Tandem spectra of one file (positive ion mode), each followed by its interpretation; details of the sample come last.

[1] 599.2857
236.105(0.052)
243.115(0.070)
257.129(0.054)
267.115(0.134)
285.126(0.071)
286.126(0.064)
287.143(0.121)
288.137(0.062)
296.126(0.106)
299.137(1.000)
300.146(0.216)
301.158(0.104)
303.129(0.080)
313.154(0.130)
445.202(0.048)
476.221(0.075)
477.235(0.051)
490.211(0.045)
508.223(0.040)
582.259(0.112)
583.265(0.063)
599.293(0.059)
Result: Ion C34H39N4O6+, likely [M+H]+ of C34H38N4O6; structure open. Likely class: Tetrapyrroles and derivatives. Retention 4.7 min.
Peaks:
  236.105 C16H14NO+
  243.115 C19H15+
  267.115 C21H15+
  285.126 C21H17O+
  286.126 C13H20NO6+
  287.143 C21H19O+
  288.137 C20H18NO+
  296.126 C18H18NO3+
  299.137 C17H19N2O3+
  301.158 C22H21O+
  476.221 C32H30NO3+
  490.211 C31H28N3O3+
  508.223 C31H30N3O4+ (loss of C3H9NO2)
  582.259 C34H36N3O6+ (loss of NH3)

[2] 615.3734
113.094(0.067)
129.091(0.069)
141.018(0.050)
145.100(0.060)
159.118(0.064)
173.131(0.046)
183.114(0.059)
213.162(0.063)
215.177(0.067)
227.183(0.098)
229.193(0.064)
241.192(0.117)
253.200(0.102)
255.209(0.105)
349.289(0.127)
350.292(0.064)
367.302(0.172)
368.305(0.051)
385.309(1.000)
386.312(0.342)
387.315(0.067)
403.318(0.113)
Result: Ion C32H55O11+, likely [M+H]+ of C32H54O11; structure open. Likely class: Steroids and steroid derivatives. Retention 4.7 min.
Peaks:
  113.094 C7H13O+
  129.091 C7H13O2+
  141.018 C6H5O4+
  145.100 C11H13+
  173.131 C13H17+
  183.114 C14H15+
  213.162 C16H21+
  215.177 C16H23+
  229.193 C17H25+
  241.192 C18H25+
  255.209 C19H27+
  349.289 C19H41O5+
  385.309 C26H41O2+
  403.318 C26H43O3+

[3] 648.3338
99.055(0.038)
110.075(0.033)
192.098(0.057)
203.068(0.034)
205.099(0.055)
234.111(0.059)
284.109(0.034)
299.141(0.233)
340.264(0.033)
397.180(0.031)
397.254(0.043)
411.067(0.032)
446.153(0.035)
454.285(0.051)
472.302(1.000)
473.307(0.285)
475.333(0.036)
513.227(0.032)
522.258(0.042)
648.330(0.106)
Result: Ion C32H51NNaO11+, likely [M+Na]+ of C32H51NO11; structure open. Retention 4.9 min.
Peaks:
  192.098 C9H15NNaO2+
  454.285 C26H41NNaO4+
  648.330 precursor
Candidates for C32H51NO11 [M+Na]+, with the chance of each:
  0.14 Glycochenodeoxycholic acid 3-glucuronide, CC(CCC(=O)NCC(=O)O)C1CCC2C3C(O)CC4CC(OC5OC(C(=O)O)C(O)C(O)C5O)CCC4(C)C3CCC12C
  0.10 CC(CCC(=O)NCC(=O)O)C1CCC2C3CCC4CC(OC5OC(C(=O)O)C(O)C(O)C5O)CCC4(C)C3CC(O)C12C (in silico)
  0.76 other

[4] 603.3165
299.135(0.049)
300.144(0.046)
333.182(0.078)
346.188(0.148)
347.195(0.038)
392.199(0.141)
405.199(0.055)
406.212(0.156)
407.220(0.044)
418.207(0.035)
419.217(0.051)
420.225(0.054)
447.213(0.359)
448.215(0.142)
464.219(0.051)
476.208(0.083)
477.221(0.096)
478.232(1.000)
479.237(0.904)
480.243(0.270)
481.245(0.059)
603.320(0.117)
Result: Ion C34H43N4O6+, likely [M+H]+ of C34H42N4O6; structure open. Likely class: Tetrapyrroles and derivatives. Retention 5.0 min.
Peaks:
  300.144 C14H22NO6+
  346.188 C22H24N3O+
  447.213 C28H31O5+
  476.208 C28H30NO6+
  477.221 C29H33O6+
  479.237 C29H35O6+
  603.320 precursor

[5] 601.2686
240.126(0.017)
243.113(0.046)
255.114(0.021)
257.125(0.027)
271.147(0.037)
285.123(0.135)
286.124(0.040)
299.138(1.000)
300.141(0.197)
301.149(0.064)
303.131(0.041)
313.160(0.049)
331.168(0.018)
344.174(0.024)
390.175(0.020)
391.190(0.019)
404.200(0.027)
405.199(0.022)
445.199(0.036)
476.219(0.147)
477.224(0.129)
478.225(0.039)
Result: Ion C33H37N4O7+, likely [M+H]+ of C33H36N4O7; structure open. Likely class: Tetrapyrroles and derivatives. Retention 5.1 min.

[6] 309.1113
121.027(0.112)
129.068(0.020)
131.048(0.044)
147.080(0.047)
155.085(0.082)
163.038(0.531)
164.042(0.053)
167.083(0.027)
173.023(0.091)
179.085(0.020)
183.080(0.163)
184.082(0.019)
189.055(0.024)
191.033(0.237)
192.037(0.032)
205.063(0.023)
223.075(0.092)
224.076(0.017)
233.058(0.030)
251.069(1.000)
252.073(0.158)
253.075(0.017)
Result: Ion C19H17O4+, likely [M+H]+ of C19H16O4; structure open. Retention 5.3 min.
Peaks:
  121.027 C7H5O2+
  131.048 C9H7O+
  147.080 C10H11O+
  155.085 C12H11+
  163.038 C9H7O3+
  183.080 C13H11O+
  191.033 C10H7O4+
  223.075 C15H11O2+ (loss of C4H6O2)
  251.069 C16H11O3+ (loss of C3H6O)

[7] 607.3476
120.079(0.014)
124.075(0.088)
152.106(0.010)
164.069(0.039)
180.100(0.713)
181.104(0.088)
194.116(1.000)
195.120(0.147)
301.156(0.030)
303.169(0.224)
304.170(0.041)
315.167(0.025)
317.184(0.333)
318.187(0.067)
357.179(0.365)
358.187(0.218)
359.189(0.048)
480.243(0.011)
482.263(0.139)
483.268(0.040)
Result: Ion C34H47N4O6+, likely [M+H]+ of C34H46N4O6; structure open. Likely class: Tetrapyrroles and derivatives. Retention 5.6 min.
Peaks:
  124.075 C7H10NO+
  180.100 C10H14NO2+
  194.116 C11H16NO2+

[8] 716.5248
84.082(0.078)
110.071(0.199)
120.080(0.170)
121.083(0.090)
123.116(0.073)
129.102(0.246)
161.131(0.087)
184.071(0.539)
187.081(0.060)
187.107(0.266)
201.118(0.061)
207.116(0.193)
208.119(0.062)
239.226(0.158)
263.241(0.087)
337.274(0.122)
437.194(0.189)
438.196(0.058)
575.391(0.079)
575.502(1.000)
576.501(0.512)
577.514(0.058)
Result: Ion formula C39H75NO8P+; adduct and structure open. Likely class: Glycerophospholipids. Retention 5.7 min.
Peaks:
  120.080 C8H10N+
  123.116 C9H15+
  161.131 C12H17+
  207.116 C16H15+
  337.274 C21H37O3+
  575.502 C37H67O4+
  577.514 C37H69O4+

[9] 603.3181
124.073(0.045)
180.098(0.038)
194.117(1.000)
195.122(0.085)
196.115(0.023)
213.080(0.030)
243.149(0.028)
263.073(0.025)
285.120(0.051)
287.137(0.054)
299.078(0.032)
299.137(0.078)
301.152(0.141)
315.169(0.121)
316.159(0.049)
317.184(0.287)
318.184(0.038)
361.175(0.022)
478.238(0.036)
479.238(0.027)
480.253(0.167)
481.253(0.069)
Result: Ion C34H43N4O6+, likely [M+H]+ of C34H42N4O6; structure open. Likely class: Tetrapyrroles and derivatives. Retention 5.8 min.
Peaks:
  194.117 C11H16NO2+
  287.137 C16H19N2O3+
  299.137 C17H19N2O3+
  480.253 C32H34NO3+

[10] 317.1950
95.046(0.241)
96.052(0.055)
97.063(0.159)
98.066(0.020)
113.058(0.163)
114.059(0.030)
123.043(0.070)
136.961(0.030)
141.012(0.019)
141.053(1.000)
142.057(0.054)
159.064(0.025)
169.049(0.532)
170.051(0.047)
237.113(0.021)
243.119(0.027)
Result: Ion C16H29O6+, likely [M+H]+ of C16H28O6; structure open. Retention 5.8 min.
Peaks:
  97.063 C6H9O+
  113.058 C6H9O2+
  123.043 C7H7O2+
  141.053 C7H9O3+
  169.049 C8H9O4+

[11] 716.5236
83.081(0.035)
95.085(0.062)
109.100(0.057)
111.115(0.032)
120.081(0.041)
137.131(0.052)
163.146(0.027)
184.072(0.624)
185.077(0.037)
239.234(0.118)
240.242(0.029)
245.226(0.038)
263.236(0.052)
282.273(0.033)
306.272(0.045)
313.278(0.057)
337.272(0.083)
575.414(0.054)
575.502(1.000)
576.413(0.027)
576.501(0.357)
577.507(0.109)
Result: Ion formula C39H75NO8P+; adduct and structure open. Likely class: Glycerophospholipids. Retention 6.2 min.
Peaks:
  95.085 C7H11+
  109.100 C8H13+
  120.081 C8H10N+
  137.131 C10H17+
  239.234 C16H31O+
  263.236 C18H31O+
  337.272 C21H37O3+
  575.502 C37H67O4+

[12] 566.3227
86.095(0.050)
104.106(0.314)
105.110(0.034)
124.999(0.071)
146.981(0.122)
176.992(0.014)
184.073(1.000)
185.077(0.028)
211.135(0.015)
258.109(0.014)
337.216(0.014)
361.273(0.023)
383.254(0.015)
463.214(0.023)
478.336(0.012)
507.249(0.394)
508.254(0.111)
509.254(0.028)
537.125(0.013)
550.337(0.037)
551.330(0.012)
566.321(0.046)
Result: Ion formula C28H50NNaO7P+; adduct and structure open. Likely class: Glycerophospholipids. Retention 6.4 min.
Peaks:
  86.095 C5H12N+
  104.106 C5H14NO+
  146.981 C2H5NaO4P+
  507.249 C25H41NaO7P+ (loss of C3H9N)
  566.321 precursor

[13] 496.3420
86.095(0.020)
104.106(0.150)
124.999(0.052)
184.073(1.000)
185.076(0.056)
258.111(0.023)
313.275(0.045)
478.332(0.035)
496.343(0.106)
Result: Ion formula C24H51NO7P+; adduct and structure open. Likely class: Glycerophospholipids. Retention 6.5 min.
Peaks:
  104.106 C5H14NO+
  124.999 C2H6O4P+
  496.343 precursor

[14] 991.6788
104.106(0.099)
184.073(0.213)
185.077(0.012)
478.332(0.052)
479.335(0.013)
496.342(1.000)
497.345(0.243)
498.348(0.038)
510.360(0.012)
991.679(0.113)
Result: Ion formula C48H101N2O14P2+; adduct and structure open. Likely class: Glycerophospholipids. Retention 6.6 min.
Peaks:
  104.106 C5H14NO+

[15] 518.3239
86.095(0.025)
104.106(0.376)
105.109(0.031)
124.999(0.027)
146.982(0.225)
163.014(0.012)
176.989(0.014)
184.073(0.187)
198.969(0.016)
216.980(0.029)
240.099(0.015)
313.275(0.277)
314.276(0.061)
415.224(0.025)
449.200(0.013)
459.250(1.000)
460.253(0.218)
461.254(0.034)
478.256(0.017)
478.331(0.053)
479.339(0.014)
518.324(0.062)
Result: [M+Na]+ of LPC 16:0, C24H50NO7P. Retention 6.6 min.
Peaks:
  104.106 C5H14NO+
  459.250 C21H41NaO7P+ (loss of C3H9N)
  478.331 C24H49NO6P+ (loss of HNaO)
  518.324 precursor

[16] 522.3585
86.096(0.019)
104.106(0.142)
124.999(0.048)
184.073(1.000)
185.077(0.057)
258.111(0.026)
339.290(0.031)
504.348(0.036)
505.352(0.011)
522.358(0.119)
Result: Ion formula C26H53NO7P+; adduct and structure open. Retention 6.7 min.
Peaks:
  104.106 C5H14NO+
  124.999 C2H6O4P+
  522.358 precursor

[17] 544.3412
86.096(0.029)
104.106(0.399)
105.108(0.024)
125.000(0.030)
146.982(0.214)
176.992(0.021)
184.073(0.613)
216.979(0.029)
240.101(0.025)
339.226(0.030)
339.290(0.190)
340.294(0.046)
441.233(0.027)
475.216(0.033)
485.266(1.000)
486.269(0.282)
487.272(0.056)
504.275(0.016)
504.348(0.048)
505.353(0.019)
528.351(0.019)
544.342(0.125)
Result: Ion C26H52NNaO7P+, likely [M+Na]+ of C26H52NO7P; structure open. Likely class: Glycerophospholipids. Retention 6.7 min.
Peaks:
  104.106 C5H14NO+
  485.266 C23H43NaO7P+ (loss of C3H9N)
  504.348 C26H51NO6P+ (loss of HNaO)

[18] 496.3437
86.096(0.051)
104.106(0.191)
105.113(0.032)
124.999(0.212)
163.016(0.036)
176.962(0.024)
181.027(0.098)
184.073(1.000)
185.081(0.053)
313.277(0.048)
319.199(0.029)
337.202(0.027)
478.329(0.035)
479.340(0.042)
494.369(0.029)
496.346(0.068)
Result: Ion formula C24H51NO7P+; adduct and structure open. Likely class: Glycerophospholipids. Retention 7.1 min.
Peaks:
  86.096 C5H12N+
  104.106 C5H14NO+
  124.999 C2H6O4P+
  185.081 C9H13O4+

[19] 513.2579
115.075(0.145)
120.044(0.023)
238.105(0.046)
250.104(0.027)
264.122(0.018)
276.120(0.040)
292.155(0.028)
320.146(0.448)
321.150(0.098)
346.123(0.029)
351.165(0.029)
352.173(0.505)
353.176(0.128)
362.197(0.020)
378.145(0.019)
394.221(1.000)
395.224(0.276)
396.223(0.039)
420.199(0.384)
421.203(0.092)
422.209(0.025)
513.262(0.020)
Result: Ion C32H34FN2O3+, likely [M+H]+ of C32H33FN2O3; structure open. Retention 7.2 min.
Peaks:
  115.075 C6H11O2+
  276.120 C19H15FN+
  320.146 C21H19FNO+
Candidates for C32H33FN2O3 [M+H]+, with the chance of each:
  0.22 COC(=O)CCCCn1c(-c2ccc(F)cc2)c(-c2ccccc2)c(C(=O)Nc2ccccc2)c1C(C)C (in silico)
  0.78 other

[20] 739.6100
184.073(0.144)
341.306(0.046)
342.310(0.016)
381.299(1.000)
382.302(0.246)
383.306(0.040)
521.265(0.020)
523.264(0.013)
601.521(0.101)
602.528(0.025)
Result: Ion formula C42H84NaO8+; adduct and structure open. Retention 8.5 min.
Peaks:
  341.306 C21H41O3+
  601.521 C39H69O4+

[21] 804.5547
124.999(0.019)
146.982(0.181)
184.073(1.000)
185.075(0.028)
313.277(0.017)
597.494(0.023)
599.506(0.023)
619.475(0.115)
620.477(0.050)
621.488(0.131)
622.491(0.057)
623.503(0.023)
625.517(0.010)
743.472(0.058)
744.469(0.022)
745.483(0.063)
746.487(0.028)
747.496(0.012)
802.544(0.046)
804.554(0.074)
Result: [M+H]+ of PC 38:7, C46H78NO8P. Retention 8.7 min.
Peaks:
  146.982 C4H4O4P+
  745.483 C43H70O8P+ (loss of C3H9N)
  804.554 precursor

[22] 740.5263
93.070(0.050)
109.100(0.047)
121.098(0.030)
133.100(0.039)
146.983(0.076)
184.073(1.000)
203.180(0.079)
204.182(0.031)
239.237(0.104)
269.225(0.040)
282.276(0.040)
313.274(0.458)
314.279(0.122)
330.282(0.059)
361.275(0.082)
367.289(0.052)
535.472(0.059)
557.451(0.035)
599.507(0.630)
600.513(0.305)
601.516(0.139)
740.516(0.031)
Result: Ion formula C41H75NO8P+; adduct and structure open. Likely class: Glycerophospholipids. Retention 9.2 min.
Peaks:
  93.070 C7H9+
  109.100 C8H13+
  146.983 C4H4O4P+
  203.180 C15H23+
  239.237 C16H31O+
  269.225 C20H29+
  282.276 C18H36NO+
  313.274 C19H37O3+
  535.472 C34H63O4+
  740.516 precursor

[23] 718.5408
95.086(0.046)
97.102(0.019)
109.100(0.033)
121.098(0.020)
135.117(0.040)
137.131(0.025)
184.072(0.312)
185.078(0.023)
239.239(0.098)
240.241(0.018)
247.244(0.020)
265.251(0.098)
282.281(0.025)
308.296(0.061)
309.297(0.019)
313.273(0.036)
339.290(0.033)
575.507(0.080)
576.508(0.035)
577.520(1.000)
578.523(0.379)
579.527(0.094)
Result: Ion formula C39H77NO8P+; adduct and structure open. Retention 10.2 min.
Peaks:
  95.086 C7H11+
  135.117 C10H15+
  265.251 C18H33O+
  308.296 C20H38NO+
  577.520 C37H69O4+

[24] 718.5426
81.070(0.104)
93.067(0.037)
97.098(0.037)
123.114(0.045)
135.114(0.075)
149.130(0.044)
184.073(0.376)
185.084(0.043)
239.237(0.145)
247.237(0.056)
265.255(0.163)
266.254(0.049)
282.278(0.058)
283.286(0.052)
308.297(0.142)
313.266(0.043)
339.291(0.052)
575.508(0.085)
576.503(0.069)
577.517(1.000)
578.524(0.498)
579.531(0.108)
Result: Ion formula C39H77NO8P+; adduct and structure open. Likely class: Glycerophospholipids. Retention 10.6 min.
Peaks:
  81.070 C6H9+
  149.130 C11H17+
  239.237 C16H31O+
  282.278 C18H36NO+
  576.503 C33H71NO4P+
  577.517 C37H69O4+
  578.524 C33H73NO4P+
  579.531 C37H71O4+

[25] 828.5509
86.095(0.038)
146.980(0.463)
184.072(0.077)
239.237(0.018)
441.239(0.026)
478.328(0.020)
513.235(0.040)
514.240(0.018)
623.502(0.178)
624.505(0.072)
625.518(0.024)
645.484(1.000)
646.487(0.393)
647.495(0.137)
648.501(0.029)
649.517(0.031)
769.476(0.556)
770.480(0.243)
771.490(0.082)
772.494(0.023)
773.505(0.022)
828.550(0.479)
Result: Ion formula C46H80NNaO8P+; adduct and structure open. Likely class: Glycerophospholipids. Retention 12.1 min.
Peaks:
  146.980 C2H5NaO4P+
  769.476 C43H71NaO8P+ (loss of C3H9N)
  771.490 C43H73NaO8P+ (loss of C3H7N)
  828.550 precursor

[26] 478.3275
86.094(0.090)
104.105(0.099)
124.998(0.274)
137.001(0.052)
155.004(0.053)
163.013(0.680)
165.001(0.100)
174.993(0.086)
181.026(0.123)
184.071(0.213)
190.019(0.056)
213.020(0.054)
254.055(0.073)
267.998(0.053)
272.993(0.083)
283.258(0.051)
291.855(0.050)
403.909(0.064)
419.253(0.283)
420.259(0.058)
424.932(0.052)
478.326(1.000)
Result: Ion formula C24H49NO6P+; adduct and structure open. Retention 12.2 min.
Peaks:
  86.094 C5H12N+
  104.105 C5H14NO+
  124.998 C2H6O4P+
  163.013 C5H8O4P+
  283.258 C18H35O2+
  419.253 C21H40O6P+ (loss of C3H9N)
  478.326 precursor

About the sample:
Sample origin: Homo sapiens
Mass spectrometer: maXis
Run details: material: plasma
Project: S aureus infection biomarkers
Keywords: GNPS, Metabolomics, plasma, human
MassIVE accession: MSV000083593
